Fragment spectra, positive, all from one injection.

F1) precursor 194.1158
51.0219 / 6 C4H3+, 53.0383 / 19 C4H5+, 63.0242 / 20 C5H3+, 65.0378 / 10 C5H5+, 72.9335 / 14,
77.0370 / 100 C6H5+, 78.0451 / 22, 81.0330 / 16 C5H5O+, 88.0253 / 10, 105.0318 / 1,
123.0212 / 15
Annotation: Ion formula C11H16NO2+; adduct and structure open. Estimated probability 1.00. It comes off at 18 s.

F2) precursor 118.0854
55.9339 / 25, 58.0638 / 100 C3H8N+ loss of C2H4O2, 62.9305 / 6, 62.9832 / 6, 71.9241 / 12,
79.9412 / 10
Annotation: Ion formula C5H12NO2+; adduct and structure open. Likely class: Carboxylic acids and derivatives. Estimated probability 0.97. It comes off at 31 s.

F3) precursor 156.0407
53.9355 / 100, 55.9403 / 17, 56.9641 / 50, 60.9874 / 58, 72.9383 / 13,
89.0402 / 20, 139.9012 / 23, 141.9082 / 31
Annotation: Unknown. It comes off at 42 s.

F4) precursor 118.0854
52.0171 / 25 C3H2N+ loss of C2H10O2, 58.0643 / 100 C3H8N+ loss of C2H4O2, 62.0154 / 19, 72.9327 / 8
Annotation: Ion formula C5H12NO2+; adduct and structure open. Estimated probability 0.94. It comes off at 58 s.

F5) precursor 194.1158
51.0226 / 100 C4H3+, 52.0270 / 8, 53.0365 / 10, 54.0594 / 14, 58.0645 / 95 C3H8N+,
58.9608 / 34, 72.9383 / 25, 75.0251 / 27, 77.0376 / 48 C6H5+, 78.0441 / 30,
79.0188 / 15 C5H3O+, 81.0461 / 13, 91.0495 / 22, 115.0481 / 30, 140.0532 / 26,
154.0629 / 18
Annotation: Ion formula C11H16NO2+; adduct and structure open. Estimated probability 0.90. It comes off at 71 s.
Structure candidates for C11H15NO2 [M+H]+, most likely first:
- 3,4-Methylenedioxy-N-methylamphetamine (MDMA), CNC(C)Cc1ccc2c(c1)OCO2: 0.17
- none of these: 0.83

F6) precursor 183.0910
51.0229 / 70 C4H3+, 52.0270 / 19, 63.0222 / 38 C5H3+, 64.0252 / 11, 65.0379 / 15 C5H5+,
67.0374 / 13, 75.0212 / 17, 77.0371 / 100 C6H5+, 79.0408 / 15, 80.0490 / 22 C5H6N+,
87.0222 / 19, 89.0351 / 32, 90.0479 / 20, 99.0196 / 13, 101.0392 / 31 C8H5+ loss of C4H6N2,
102.0425 / 39, 113.0371 / 28 C9H5+ loss of C3H6N2, 114.0329 / 15, 116.0592 / 16, 126.0427 / 11,
127.0517 / 31, 128.0565 / 13, 139.0515 / 36, 140.0455 / 30, 140.0573 / 18,
152.0488 / 11 C11H6N+ loss of CH5N, 154.0616 / 22, 154.0771 / 11
Annotation: Likely formula C12H10N2 ([M+H]+, ion C12H11N2+). Estimated probability 0.95. It comes off at 107 s.

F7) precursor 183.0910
51.0229 / 25 C4H3+, 52.0185 / 18 C3H2N+, 53.0385 / 63 C4H5+, 62.0132 / 10, 63.0214 / 100 C5H3+,
65.0394 / 39 C5H5+, 75.0219 / 27, 77.0378 / 70 C6H5+, 78.0310 / 25, 78.0424 / 20,
79.0260 / 11, 80.0477 / 23 C5H6N+, 87.0218 / 27, 89.0367 / 68 C7H5+ loss of C5H6N2, 99.0191 / 9,
101.0374 / 25 C8H5+ loss of C4H6N2, 102.0451 / 25, 103.0482 / 19, 113.0385 / 50 C9H5+ loss of C3H6N2, 115.0518 / 30,
125.0390 / 19, 126.0474 / 27, 127.0534 / 38 C10H7+ loss of C2H4N2, 128.0564 / 29, 129.0485 / 14,
139.0511 / 40, 140.0479 / 37 C10H6N+ loss of C2H5N, 153.0511 / 15
Annotation: Likely formula C12H10N2 ([M+H]+, ion C12H11N2+). Estimated probability 0.96. It comes off at 108 s.
Structure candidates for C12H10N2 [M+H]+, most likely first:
- 5,10-dihydrophenazine, c1ccc2c(c1)Nc1ccccc1N2: 0.19
- 9H-carbazol-3-amine, Nc1ccc2[nH]c3ccccc3c2c1: 0.04
- none of these: 0.77

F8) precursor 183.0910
51.0220 / 91 C4H3+, 52.0275 / 13, 53.0381 / 51 C4H5+, 63.0220 / 71 C5H3+, 64.0253 / 17,
65.0368 / 40 C5H5+, 76.0261 / 23, 77.0377 / 100 C6H5+, 79.0473 / 10, 80.0479 / 34 C5H6N+,
86.0131 / 34, 89.0355 / 33, 90.0383 / 14, 98.0137 / 14, 100.0264 / 12,
101.0417 / 16, 103.0493 / 25, 105.0419 / 17, 113.0379 / 42 C9H5+ loss of C3H6N2, 114.0444 / 13,
115.0554 / 11 C9H7+ loss of C3H4N2, 116.0510 / 16, 127.0531 / 12 C10H7+ loss of C2H4N2, 128.0582 / 23, 129.0539 / 19,
139.0528 / 21 C11H7+ loss of CH4N2, 140.0496 / 37 C10H6N+ loss of C2H5N, 152.0474 / 25 C11H6N+ loss of CH5N
Annotation: Likely formula C12H10N2 ([M+H]+, ion C12H11N2+). Estimated probability 0.95. It comes off at 108 s.
Structure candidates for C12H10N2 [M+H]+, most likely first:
- 5,10-dihydrophenazine, c1ccc2c(c1)Nc1ccccc1N2: 0.19
- 9H-carbazol-3-amine, Nc1ccc2[nH]c3ccccc3c2c1: 0.04
- none of these: 0.77

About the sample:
Organism: Antarctic bacteria
Acquired on: Agilent QTOF
Study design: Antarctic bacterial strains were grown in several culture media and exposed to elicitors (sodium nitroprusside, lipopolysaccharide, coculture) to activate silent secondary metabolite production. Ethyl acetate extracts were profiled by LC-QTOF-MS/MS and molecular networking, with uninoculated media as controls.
Medium: ES
Project: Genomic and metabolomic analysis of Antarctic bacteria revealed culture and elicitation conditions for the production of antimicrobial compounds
Tags: Metabolome, Antarctic, Bacteria
